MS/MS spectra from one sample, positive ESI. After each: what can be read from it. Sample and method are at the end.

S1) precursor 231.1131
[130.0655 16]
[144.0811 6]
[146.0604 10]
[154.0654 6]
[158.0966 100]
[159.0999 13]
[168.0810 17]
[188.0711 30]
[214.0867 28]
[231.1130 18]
Level 2: Tetrahydroharman-3-carboxylic acid | C13H14N2O2 | [M+H]+ | CC1NC(C(=O)O)Cc2c1[nH]c1ccccc21. Class: Harmala alkaloids. Retention 127 s.
Fragment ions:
- m/z 231.1130 C13H15N2O2+ (precursor)
- m/z 214.0867 C13H12NO2+ loss of NH3
- m/z 188.0711 C11H10NO2+ loss of C2H5N
- m/z 168.0810 C12H10N+ loss of CH5NO2
- m/z 158.0966 C11H12N+ loss of C2H3NO2
- m/z 154.0654 C11H8N+ loss of C2H7NO2
- m/z 146.0604 C9H8NO+ loss of C4H7NO
- m/z 144.0811 C10H10N+ loss of C3H5NO2
- m/z 130.0655 C9H8N+ indolylmethyl (quinolinium)

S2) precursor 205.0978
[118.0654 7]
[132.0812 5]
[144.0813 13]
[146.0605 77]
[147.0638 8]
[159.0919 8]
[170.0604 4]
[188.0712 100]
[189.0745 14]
[M+H]+ of Tryptophan (C11H12N2O2); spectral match. NC(Cc1c[nH]c2ccccc12)C(=O)O Ambiguous: O=C(O)CNCc1c[nH]c2ccccc12 fits too. Belongs to Organoheterocyclic compounds > Indoles and derivatives. Retention 61 s.
Fragment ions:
- m/z 188.0712 C11H10NO2+ loss of NH3
- m/z 170.0604 C11H8NO+ loss of H2O + NH3
- m/z 159.0919 C10H11N2+ loss of CH2O2
- m/z 146.0605 C9H8NO+ loss of C2H5NO
- m/z 144.0813 C10H10N+ loss of CH3NO2
- m/z 132.0812 C9H10N+ loss of C2H3NO2
- m/z 118.0654 C8H8N+ loss of C3H5NO2

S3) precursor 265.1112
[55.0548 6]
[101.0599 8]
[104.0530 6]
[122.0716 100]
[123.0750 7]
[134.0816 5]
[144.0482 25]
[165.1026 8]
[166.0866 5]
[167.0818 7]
The ion is C12H17N4OS+. Likely class: Diazines. Retention 38 s.
Fragment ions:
- m/z 165.1026 C9H13N2O+
- m/z 144.0482 C6H10NOS+
- m/z 122.0716 C6H8N3+
- m/z 104.0530 C4H10NS+
- m/z 55.0548 C4H7+

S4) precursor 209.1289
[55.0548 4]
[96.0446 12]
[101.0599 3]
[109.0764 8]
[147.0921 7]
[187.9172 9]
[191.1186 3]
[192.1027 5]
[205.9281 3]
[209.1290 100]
The ion is C11H17N2O2+. Retention 78 s.
Fragment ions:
- m/z 209.1290 C11H17N2O2+ (precursor)
- m/z 192.1027 C11H14NO2+ loss of NH3
- m/z 191.1186 C11H15N2O+ loss of H2O
- m/z 147.0921 C9H11N2+ loss of C2H6O2
- m/z 109.0764 C6H9N2+
- m/z 101.0599 C5H9O2+
- m/z 96.0446 C5H6NO+
- m/z 55.0548 C4H7+

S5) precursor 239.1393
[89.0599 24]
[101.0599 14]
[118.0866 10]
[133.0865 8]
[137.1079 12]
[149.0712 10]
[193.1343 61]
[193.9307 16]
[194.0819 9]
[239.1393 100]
The ion is C12H19N2O3+. Retention 55 s.
Fragment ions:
- m/z 239.1393 C12H19N2O3+ (precursor)
- m/z 194.0819 C10H12NO3+ loss of C2H7N
- m/z 193.1343 C11H17N2O+ loss of CH2O2
- m/z 149.0712 C8H9N2O+ loss of C4H10O2
- m/z 137.1079 C8H13N2+
- m/z 118.0866 C5H12NO2+
- m/z 101.0599 C5H9O2+

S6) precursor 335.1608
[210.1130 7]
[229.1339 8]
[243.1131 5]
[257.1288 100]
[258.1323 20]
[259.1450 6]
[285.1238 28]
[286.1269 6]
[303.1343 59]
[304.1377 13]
C17H23N2O5+; most likely C17H22N2O5 as [M+H]+. No structure assigned. Retention 194 s.
Fragment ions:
- m/z 303.1343 C16H19N2O4+ loss of CH4O
- m/z 285.1238 C16H17N2O3+ loss of CH6O2
- m/z 259.1450 C15H19N2O2+ loss of C2H4O3
- m/z 257.1288 C15H17N2O2+ loss of C2H6O3
- m/z 243.1131 C14H15N2O2+ loss of C3H8O3
- m/z 229.1339 C14H17N2O+
- m/z 210.1130 C11H16NO3+

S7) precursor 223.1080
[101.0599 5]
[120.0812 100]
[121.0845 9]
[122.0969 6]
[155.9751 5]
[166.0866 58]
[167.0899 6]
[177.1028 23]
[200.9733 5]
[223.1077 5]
C11H14N2O3, seen as [M+H]+. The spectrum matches Glycyl-L-phenylalanine, NCC(=O)NC(Cc1ccccc1)C(=O)O (MSI level 2). Class: Organic acids and derivatives / Carboxylic acids and derivatives. Retention 58 s.
Fragment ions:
- m/z 223.1077 C11H15N2O3+ (precursor)
- m/z 177.1028 C10H13N2O+ loss of CH2O2
- m/z 166.0866 C9H12NO2+ from *NC(Cc1ccccc1)C(=O)O
- m/z 120.0812 C8H10N+ phenylalanine immonium

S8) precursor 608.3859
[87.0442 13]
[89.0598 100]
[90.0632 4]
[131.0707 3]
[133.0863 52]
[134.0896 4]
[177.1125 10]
Tentative: HO-PEG13-OH (C26H54O14, [M+NH4]+), OCCOCCOCCOCCOCCOCCOCCOCCOCCOCCOCCOCCOCCO, or a close isomer. Retention 167 s.
Fragment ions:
- m/z 177.1125 C8H17O4+
- m/z 133.0863 C6H13O3+
- m/z 89.0598 C4H9O2+
- m/z 87.0442 C4H7O2+

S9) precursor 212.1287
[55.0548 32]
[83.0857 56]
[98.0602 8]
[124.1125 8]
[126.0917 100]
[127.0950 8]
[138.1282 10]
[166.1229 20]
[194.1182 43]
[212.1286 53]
C11H18NO3+; most likely C11H17NO3 as [M+H]+. No structure assigned. Retention 189 s.
Fragment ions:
- m/z 212.1286 C11H18NO3+ (precursor)
- m/z 194.1182 C11H16NO2+ loss of H2O
- m/z 166.1229 C10H16NO+ loss of CH2O2
- m/z 138.1282 C9H16N+ loss of C2H2O3
- m/z 126.0917 C7H12NO+ loss of C4H6O2
- m/z 124.1125 C8H14N+ loss of C3H4O3
- m/z 98.0602 C5H8NO+
- m/z 83.0857 C6H11+
- m/z 55.0548 C4H7+

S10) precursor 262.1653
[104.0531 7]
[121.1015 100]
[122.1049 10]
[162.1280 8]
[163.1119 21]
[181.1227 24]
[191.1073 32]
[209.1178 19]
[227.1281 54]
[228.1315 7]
C12H24NO5+; most likely C12H20O5 as [M+NH4]+. No structure assigned. Retention 162 s.
Fragment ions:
- m/z 227.1281 C12H19O4+ loss of H2O + NH3
- m/z 209.1178 C12H17O3+ loss of 2 H2O + NH3
- m/z 191.1073 C12H15O2+ loss of H9NO3
- m/z 181.1227 C11H17O2+ loss of CH7NO3
- m/z 163.1119 C11H15O+ loss of CH9NO4
- m/z 162.1280 C11H16N+
- m/z 121.1015 C9H13+

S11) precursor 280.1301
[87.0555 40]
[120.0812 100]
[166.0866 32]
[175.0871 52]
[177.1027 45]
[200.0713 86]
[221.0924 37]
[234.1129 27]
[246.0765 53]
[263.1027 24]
Level 3: C13H17N3O4 | [M+H]+ | asparaginyl-phenylalanine or isomer | NC(=O)CC(N)C(=O)NC(Cc1ccccc1)C(=O)O. Belongs to Carboxylic acids and derivatives. Retention 57 s.
Fragment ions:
- m/z 263.1027 C13H15N2O4+ loss of NH3
- m/z 221.0924 C11H13N2O3+ loss of C2H5NO
- m/z 200.0713 C12H10NO2+ loss of CH8N2O2
- m/z 177.1027 C10H13N2O+
- m/z 175.0871 C10H11N2O+
- m/z 166.0866 C9H12NO2+
- m/z 120.0812 C8H10N+
- m/z 87.0555 C3H7N2O+

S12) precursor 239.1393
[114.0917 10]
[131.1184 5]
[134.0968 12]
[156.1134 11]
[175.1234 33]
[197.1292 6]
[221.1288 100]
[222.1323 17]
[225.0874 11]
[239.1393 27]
The ion is C12H19N2O3+. Retention 137 s.
Fragment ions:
- m/z 239.1393 C12H19N2O3+ (precursor)
- m/z 221.1288 C12H17N2O2+ loss of H2O
- m/z 197.1292 C10H17N2O2+ loss of C2H2O
- m/z 175.1234 C11H15N2+ loss of CH2O2 + H2O
- m/z 134.0968 C9H12N+
- m/z 131.1184 C6H15N2O+
- m/z 114.0917 C6H12NO+

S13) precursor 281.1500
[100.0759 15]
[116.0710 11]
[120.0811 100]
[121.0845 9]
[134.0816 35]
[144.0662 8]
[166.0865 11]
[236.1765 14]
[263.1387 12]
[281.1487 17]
C14H21N2O4+; most likely C14H20N2O4 as [M+H]+. No structure assigned. Retention 123 s.
Fragment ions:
- m/z 281.1487 C14H21N2O4+ (precursor)
- m/z 263.1387 C14H19N2O3+ loss of H2O
- m/z 166.0865 C9H12NO2+
- m/z 144.0662 C6H10NO3+
- m/z 134.0816 C5H12NO3+
- m/z 120.0811 C8H10N+
- m/z 116.0710 C5H10NO2+
- m/z 100.0759 C5H10NO+
Candidates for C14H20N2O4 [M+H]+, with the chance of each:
- COC(=O)C(NC(=O)C(N)Cc1ccccc1)C(C)O (in silico): 21%
- not listed: 79%

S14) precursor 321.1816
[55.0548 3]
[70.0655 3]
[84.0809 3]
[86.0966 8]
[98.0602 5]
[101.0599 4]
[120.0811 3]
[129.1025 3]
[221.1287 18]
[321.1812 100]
Tentative composition C17H25N2O4+. Another ion of the same compound would help confirm this. Retention 141 s.
Fragment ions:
- m/z 321.1812 C17H25N2O4+ (precursor)
- m/z 221.1287 C12H17N2O2+
- m/z 129.1025 C6H13N2O+
- m/z 120.0811 C8H10N+
- m/z 101.0599 C5H9O2+
- m/z 98.0602 C5H8NO+
- m/z 86.0966 C5H12N+
- m/z 84.0809 C5H10N+
- m/z 70.0655 C4H8N+
- m/z 55.0548 C4H7+

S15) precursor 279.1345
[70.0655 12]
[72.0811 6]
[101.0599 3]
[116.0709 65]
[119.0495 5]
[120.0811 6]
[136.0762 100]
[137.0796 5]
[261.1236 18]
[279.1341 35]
[M+H]+, C14H18N2O4, C(=O)(O)C1CCCN1C(=O)C(N)Cc1ccc(O)cc1, tyrosyl-proline [level 2] Stereochemistry is not determined. Compound class: Organic acids and derivatives / Carboxylic acids and derivatives. Retention 42 s.
Fragment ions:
- m/z 279.1341 C14H19N2O4+ (precursor)
- m/z 136.0762 C8H10NO+ tyrosine immonium
- m/z 120.0811 C8H10N+ phenylalanine immonium
- m/z 119.0495 C8H7O+
- m/z 116.0709 C5H10NO2+ from *N1CCCC1C(=O)O
- m/z 72.0811 C4H10N+
- m/z 70.0655 C4H8N+ pyrrolinium (proline/pyrrolidine immonium)

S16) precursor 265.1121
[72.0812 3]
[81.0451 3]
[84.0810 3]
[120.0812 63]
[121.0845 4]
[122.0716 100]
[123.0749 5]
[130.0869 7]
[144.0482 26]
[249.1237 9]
The ion is C12H17N4OS+. Likely class: Diazines. Retention 94 s.
Fragment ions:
- m/z 144.0482 C6H10NOS+
- m/z 122.0716 C6H8N3+
- m/z 120.0812 C8H10N+

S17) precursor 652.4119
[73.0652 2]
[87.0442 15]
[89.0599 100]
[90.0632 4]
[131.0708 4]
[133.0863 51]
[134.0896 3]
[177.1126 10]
[M+NH4]+ of C28H58O15. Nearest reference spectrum HO-PEG14-OH, O(CCO)CCOCCOCCOCCOCCOCCOCCOCCOCCOCCOCCOCCOCCO; the fit is partial, so an isomer is as likely. Retention 170 s.
Fragment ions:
- m/z 177.1126 C8H17O4+
- m/z 133.0863 C6H13O3+
- m/z 131.0708 C6H11O3+
- m/z 89.0599 C4H9O2+
- m/z 87.0442 C4H7O2+
- m/z 73.0652 C4H9O+

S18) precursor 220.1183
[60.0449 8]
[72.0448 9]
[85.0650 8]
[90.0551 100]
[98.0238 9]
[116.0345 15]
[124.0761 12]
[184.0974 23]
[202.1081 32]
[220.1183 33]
pantothenic acid, C9H17NO5, [M+H]+, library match (level 2). SMILES CC(C)(CO)C(O)C(=O)NCCC(=O)O No standard was run, so an isomer is possible. (Organooxygen compounds). Retention 35 s.
Fragment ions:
- m/z 220.1183 C9H18NO5+ (precursor)
- m/z 202.1081 C9H16NO4+ loss of H2O
- m/z 184.0974 C9H14NO3+ loss of 2 H2O
- m/z 124.0761 C7H10NO+ loss of C2H8O4
- m/z 116.0345 C4H6NO3+ from *C(=O)NCCC(=O)O
- m/z 98.0238 C4H4NO2+
- m/z 90.0551 C3H8NO2+
- m/z 85.0650 C5H9O+
- m/z 72.0448 C3H6NO+

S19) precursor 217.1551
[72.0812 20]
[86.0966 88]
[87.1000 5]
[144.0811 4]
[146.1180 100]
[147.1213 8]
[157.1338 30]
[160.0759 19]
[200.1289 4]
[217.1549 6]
C10H21N2O3+; most likely C10H20N2O3 as [M+H]+. No structure assigned. Likely class: Carboxylic acids and derivatives. Retention 122 s.
Fragment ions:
- m/z 217.1549 C10H21N2O3+ (precursor)
- m/z 200.1289 C10H18NO3+ loss of NH3
- m/z 157.1338 C8H17N2O+ loss of C2H4O2
- m/z 146.1180 C7H16NO2+ loss of C3H5NO
- m/z 86.0966 C5H12N+
- m/z 72.0812 C4H10N+

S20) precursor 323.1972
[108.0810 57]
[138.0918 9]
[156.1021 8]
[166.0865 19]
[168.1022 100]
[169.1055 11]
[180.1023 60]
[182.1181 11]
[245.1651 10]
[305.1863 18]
Tentative composition C17H27N2O4+. Retention 184 s.
Fragment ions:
- m/z 305.1863 C17H25N2O3+ loss of H2O
- m/z 245.1651 C15H21N2O+ loss of C2H6O3
- m/z 182.1181 C10H16NO2+
- m/z 180.1023 C10H14NO2+
- m/z 168.1022 C9H14NO2+
- m/z 166.0865 C9H12NO2+
- m/z 156.1021 C8H14NO2+
- m/z 138.0918 C8H12NO+
- m/z 108.0810 C7H10N+

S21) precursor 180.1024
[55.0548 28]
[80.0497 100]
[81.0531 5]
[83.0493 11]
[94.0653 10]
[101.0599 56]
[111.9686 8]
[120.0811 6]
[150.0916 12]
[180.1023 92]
The ion is C10H14NO2+. Retention 140 s.
Fragment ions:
- m/z 180.1023 C10H14NO2+ (precursor)
- m/z 150.0916 C9H12NO+ loss of CH2O
- m/z 120.0811 C8H10N+ loss of C2H4O2
- m/z 101.0599 C5H9O2+ loss of C5H5N
- m/z 94.0653 C6H8N+ loss of C4H6O2
- m/z 83.0493 C5H7O+ loss of C5H7NO
- m/z 80.0497 C5H6N+
- m/z 55.0548 C4H7+
Candidates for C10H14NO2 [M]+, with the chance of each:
- carboxybutylpyridinium, O=C(O)CCCC[n+]1ccccc1: 29%
- not listed: 71%

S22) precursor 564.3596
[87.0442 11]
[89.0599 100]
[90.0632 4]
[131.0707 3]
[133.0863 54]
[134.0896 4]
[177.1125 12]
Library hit: dodecaethylene glycol; C24H50O13; [M+NH4]+; OCCOCCOCCOCCOCCOCCOCCOCCOCCOCCOCCOCCO. Class: Organooxygen compounds. Retention 163 s.
Fragment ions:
- m/z 177.1125 C8H17O4+ from *CCOCCOCCOCCO
- m/z 133.0863 C6H13O3+ from *CCOCCOCCO
- m/z 131.0707 C6H11O3+
- m/z 89.0599 C4H9O2+ from *CCOCCO
- m/z 87.0442 C4H7O2+

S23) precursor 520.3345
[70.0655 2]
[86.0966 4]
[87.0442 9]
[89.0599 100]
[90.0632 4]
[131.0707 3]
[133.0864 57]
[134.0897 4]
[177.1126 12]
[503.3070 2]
undecaethylene glycol, C22H46O12, [M+NH4]+, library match (level 2). SMILES O(CCOCCOCCOCCOCCO)CCOCCOCCOCCOCCOCCO. Retention 168 s.
Fragment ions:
- m/z 503.3070 C22H47O12+ loss of NH3
- m/z 177.1126 C8H17O4+ from *CCOCCOCCOCCO
- m/z 133.0864 C6H13O3+ from *CCOCCOCCO
- m/z 131.0707 C6H11O3+
- m/z 89.0599 C4H9O2+ from *CCOCCO
- m/z 87.0442 C4H7O2+

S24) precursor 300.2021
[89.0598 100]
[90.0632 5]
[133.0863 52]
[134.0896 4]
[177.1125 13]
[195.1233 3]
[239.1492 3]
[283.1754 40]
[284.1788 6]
[M+NH4]+ of C12H26O7: Hexaethylene glycol, OCCOCCOCCOCCOCCOCCO. Retention 111 s.
Fragment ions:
- m/z 283.1754 C12H27O7+ loss of NH3
- m/z 133.0863 C6H13O3+ from *CCOCCOCCO
- m/z 89.0598 C4H9O2+ from *CCOCCO
Candidates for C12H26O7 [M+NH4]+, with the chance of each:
- Hexaethylene glycol, OCCOCCOCCOCCOCCOCCO: 94%
- not listed: 6%

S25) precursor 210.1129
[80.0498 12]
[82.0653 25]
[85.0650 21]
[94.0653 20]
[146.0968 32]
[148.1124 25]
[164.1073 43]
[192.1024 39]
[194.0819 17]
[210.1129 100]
The ion is C11H16NO3+. Retention 131 s.
Fragment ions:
- m/z 210.1129 C11H16NO3+ (precursor)
- m/z 194.0819 C10H12NO3+ loss of CH4
- m/z 192.1024 C11H14NO2+ loss of H2O
- m/z 164.1073 C10H14NO+ loss of CH2O2
- m/z 148.1124 C10H14N+ loss of CH2O3
- m/z 146.0968 C10H12N+ loss of CH2O2 + H2O
- m/z 94.0653 C6H8N+
- m/z 85.0650 C5H9O+
- m/z 82.0653 C5H8N+
- m/z 80.0498 C5H6N+

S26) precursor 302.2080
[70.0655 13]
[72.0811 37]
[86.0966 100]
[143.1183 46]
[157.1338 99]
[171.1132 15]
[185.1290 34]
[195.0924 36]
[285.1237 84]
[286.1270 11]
C14H28N3O4+; most likely C14H27N3O4 as [M+H]+. No structure assigned. Retention 132 s.
Fragment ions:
- m/z 185.1290 C9H17N2O2+
- m/z 171.1132 C8H15N2O2+
- m/z 157.1338 C8H17N2O+
- m/z 143.1183 C7H15N2O+
- m/z 86.0966 C5H12N+
- m/z 72.0811 C4H10N+
- m/z 70.0655 C4H8N+

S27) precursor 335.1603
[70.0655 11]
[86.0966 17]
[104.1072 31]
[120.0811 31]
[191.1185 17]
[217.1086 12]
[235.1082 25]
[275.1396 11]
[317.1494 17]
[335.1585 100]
Not annotated. Retention 146 s.

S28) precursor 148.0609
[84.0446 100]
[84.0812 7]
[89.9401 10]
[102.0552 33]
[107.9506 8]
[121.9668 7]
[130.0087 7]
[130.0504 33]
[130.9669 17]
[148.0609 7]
[M+H]+ of C5H9NO4: glutamic acid, NC(CCC(=O)O)C(=O)O. Likely class: Carboxylic acids and derivatives. Retention 98 s.
Fragment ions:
- m/z 148.0609 C5H10NO4+ (precursor)
- m/z 130.0504 C5H8NO3+ loss of H2O
- m/z 102.0552 C4H8NO2+ loss of CH2O2
- m/z 84.0446 C4H6NO+ loss of CH2O2 + H2O
Candidates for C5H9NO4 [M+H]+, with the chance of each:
- glutamic acid, NC(CCC(=O)O)C(=O)O: 90%
- not listed: 10%

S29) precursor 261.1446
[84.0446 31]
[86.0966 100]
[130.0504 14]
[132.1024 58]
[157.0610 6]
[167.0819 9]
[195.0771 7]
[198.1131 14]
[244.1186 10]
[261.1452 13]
Tentative: gamma-Glutamylleucine (C11H20N2O5, [M+H]+), CC(C)CC(NC(=O)CCC(N)C(=O)O)C(=O)O, or a close isomer. Retention 59 s.
Fragment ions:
- m/z 261.1452 C11H21N2O5+ (precursor)
- m/z 244.1186 C11H18NO5+ loss of NH3
- m/z 198.1131 C10H16NO3+ loss of CH5NO2
- m/z 132.1024 C6H14NO2+
- m/z 130.0504 C5H8NO3+
- m/z 86.0966 C5H12N+
- m/z 84.0446 C4H6NO+

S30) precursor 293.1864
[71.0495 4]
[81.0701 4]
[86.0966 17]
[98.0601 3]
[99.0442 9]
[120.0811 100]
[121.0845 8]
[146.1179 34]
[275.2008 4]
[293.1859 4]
C16H25N2O3+; most likely C16H24N2O3 as [M+H]+. No structure assigned. Likely class: Carboxylic acids and derivatives. Retention 187 s.
Fragment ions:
- m/z 293.1859 C16H25N2O3+ (precursor)
- m/z 146.1179 C7H16NO2+
- m/z 120.0811 C8H10N+
- m/z 99.0442 C5H7O2+
- m/z 86.0966 C5H12N+
Candidates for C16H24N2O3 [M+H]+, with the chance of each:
- COC(=O)C(CC(C)C)NC(=O)C(N)Cc1ccccc1: 20%
- not listed: 80%

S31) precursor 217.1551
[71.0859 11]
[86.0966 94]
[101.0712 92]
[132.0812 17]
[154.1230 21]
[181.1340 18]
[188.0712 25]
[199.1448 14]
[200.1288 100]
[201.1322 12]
C10H21N2O3+; most likely C10H20N2O3 as [M+H]+. No structure assigned. Likely class: Carboxylic acids and derivatives. Retention 68 s.
Fragment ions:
- m/z 200.1288 C10H18NO3+ loss of NH3
- m/z 199.1448 C10H19N2O2+ loss of H2O
- m/z 181.1340 C10H17N2O+ loss of 2 H2O
- m/z 154.1230 C9H16NO+ loss of CH5NO2
- m/z 132.0812 C9H10N+ loss of CH11NO3
- m/z 101.0712 C4H9N2O+
- m/z 86.0966 C5H12N+
- m/z 71.0859 C5H11+
Candidates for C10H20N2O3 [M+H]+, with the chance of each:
- CCCCCC(=O)NC(CCN)C(=O)O (in silico): 21%
- not listed: 79%

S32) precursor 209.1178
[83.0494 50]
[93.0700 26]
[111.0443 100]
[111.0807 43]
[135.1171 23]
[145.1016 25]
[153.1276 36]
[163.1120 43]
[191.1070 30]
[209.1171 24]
Formula only (level 4): ion C12H17O3+; adduct uncertain. Retention 195 s.
Fragment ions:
- m/z 209.1171 C12H17O3+ (precursor)
- m/z 191.1070 C12H15O2+ loss of H2O
- m/z 163.1120 C11H15O+ loss of CH2O2
- m/z 153.1276 C10H17O+ loss of C2O2
- m/z 145.1016 C11H13+ loss of CH2O2 + H2O
- m/z 135.1171 C10H15+ loss of C2H2O3
- m/z 111.0807 C7H11O+ loss of C5H6O2
- m/z 111.0443 C6H7O2+ loss of C6H10O
- m/z 93.0700 C7H9+
- m/z 83.0494 C5H7O+

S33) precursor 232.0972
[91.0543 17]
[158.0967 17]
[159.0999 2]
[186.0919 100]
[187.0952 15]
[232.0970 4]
C13H14NO3+; most likely C13H13NO3 as [M+H]+. No structure assigned. Retention 185 s.
Fragment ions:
- m/z 232.0970 C13H14NO3+ (precursor)
- m/z 186.0919 C12H12NO+ loss of CH2O2
- m/z 158.0967 C11H12N+ loss of C2H2O3
- m/z 91.0543 C7H7+

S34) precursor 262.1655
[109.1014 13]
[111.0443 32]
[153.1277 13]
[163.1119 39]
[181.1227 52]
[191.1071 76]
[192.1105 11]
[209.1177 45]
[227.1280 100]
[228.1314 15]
C12H24NO5+; most likely C12H20O5 as [M+NH4]+. No structure assigned. Retention 194 s.
Fragment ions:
- m/z 227.1280 C12H19O4+ loss of H2O + NH3
- m/z 209.1177 C12H17O3+ loss of 2 H2O + NH3
- m/z 191.1071 C12H15O2+ loss of H9NO3
- m/z 181.1227 C11H17O2+ loss of CH7NO3
- m/z 163.1119 C11H15O+ loss of CH9NO4
- m/z 153.1277 C10H17O+
- m/z 111.0443 C6H7O2+
- m/z 109.1014 C8H13+
Candidates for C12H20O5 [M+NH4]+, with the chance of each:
- 4-Oxododecanedioic acid, O=C(O)CCCCCCCC(=O)CCC(=O)O: 30%
- 6-Oxododecanedioic acid, O=C(O)CCCCCC(=O)CCCCC(=O)O: 4%
- not listed: 66%

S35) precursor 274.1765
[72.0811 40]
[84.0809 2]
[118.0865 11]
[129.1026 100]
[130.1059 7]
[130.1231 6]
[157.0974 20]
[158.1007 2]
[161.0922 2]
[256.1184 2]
C12H24N3O4+; most likely C12H23N3O4 as [M+H]+. No structure assigned. Retention 51 s.
Fragment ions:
- m/z 157.0974 C7H13N2O2+
- m/z 130.1231 C7H16NO+
- m/z 129.1026 C6H13N2O+
- m/z 118.0865 C5H12NO2+
- m/z 72.0811 C4H10N+
Candidates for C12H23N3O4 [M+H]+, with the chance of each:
- Gly-Val-Val, CC(C)C(NC(=O)C(NC(=O)CN)C(C)C)C(=O)O: 45%
- Val-Gly-Val, CC(C)C(N)C(=O)NCC(=O)NC(C(=O)O)C(C)C: 5%
- not listed: 50%

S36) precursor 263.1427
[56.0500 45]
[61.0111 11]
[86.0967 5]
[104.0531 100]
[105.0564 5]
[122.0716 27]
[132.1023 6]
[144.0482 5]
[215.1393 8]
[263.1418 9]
C11H23N2O3S+; most likely C11H22N2O3S as [M+H]+. No structure assigned. Likely class: Carboxylic acids and derivatives. Retention 117 s.
Fragment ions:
- m/z 263.1418 C11H23N2O3S+ (precursor)
- m/z 215.1393 C10H19N2O3+ loss of CH4S
- m/z 144.0482 C6H10NOS+
- m/z 132.1023 C6H14NO2+
- m/z 104.0531 C4H10NS+
- m/z 86.0967 C5H12N+
- m/z 61.0111 C2H5S+
- m/z 56.0500 C3H6N+
Candidates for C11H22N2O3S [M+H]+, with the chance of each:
- methionylisoleucine, CCC(C)C(NC(=O)C(N)CCSC)C(=O)O: 30%
- Met-Leu, CSCCC(N)C(=O)NC(CC(C)C)C(=O)O: 17%
- not listed: 53%

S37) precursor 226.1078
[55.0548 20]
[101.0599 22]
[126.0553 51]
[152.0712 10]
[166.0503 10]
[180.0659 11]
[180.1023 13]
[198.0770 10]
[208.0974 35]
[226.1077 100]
C11H16NO4+; most likely C11H15NO4 as [M+H]+. No structure assigned. Retention 122 s.
Fragment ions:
- m/z 226.1077 C11H16NO4+ (precursor)
- m/z 208.0974 C11H14NO3+ loss of H2O
- m/z 198.0770 C9H12NO4+ loss of C2H4
- m/z 180.1023 C10H14NO2+ loss of CH2O2
- m/z 180.0659 C9H10NO3+ loss of C2H6O
- m/z 166.0503 C8H8NO3+ loss of C3H8O
- m/z 152.0712 C8H10NO2+ loss of C3H6O2
- m/z 126.0553 C6H8NO2+
- m/z 101.0599 C5H9O2+
- m/z 55.0548 C4H7+

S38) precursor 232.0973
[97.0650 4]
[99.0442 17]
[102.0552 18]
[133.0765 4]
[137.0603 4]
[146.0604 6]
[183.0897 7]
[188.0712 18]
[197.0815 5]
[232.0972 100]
The ion is C13H14NO3+. Retention 97 s.
Fragment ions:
- m/z 232.0972 C13H14NO3+ (precursor)
- m/z 188.0712 C11H10NO2+ loss of C2H4O
- m/z 146.0604 C9H8NO+ loss of C4H6O2
- m/z 137.0603 C8H9O2+ loss of C5H5NO
- m/z 102.0552 C4H8NO2+
- m/z 99.0442 C5H7O2+
- m/z 97.0650 C6H9O+

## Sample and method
Source: Homo sapiens
MS platform: Q Exactive
Preparation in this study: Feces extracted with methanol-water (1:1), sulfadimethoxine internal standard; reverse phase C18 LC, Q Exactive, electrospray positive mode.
Sample: treatment: vegan diet; material: feces; method: Q Exactive, C18 reverse phase, positive mode; material form: aqueous; extract: methanol-water (1:1)
Study: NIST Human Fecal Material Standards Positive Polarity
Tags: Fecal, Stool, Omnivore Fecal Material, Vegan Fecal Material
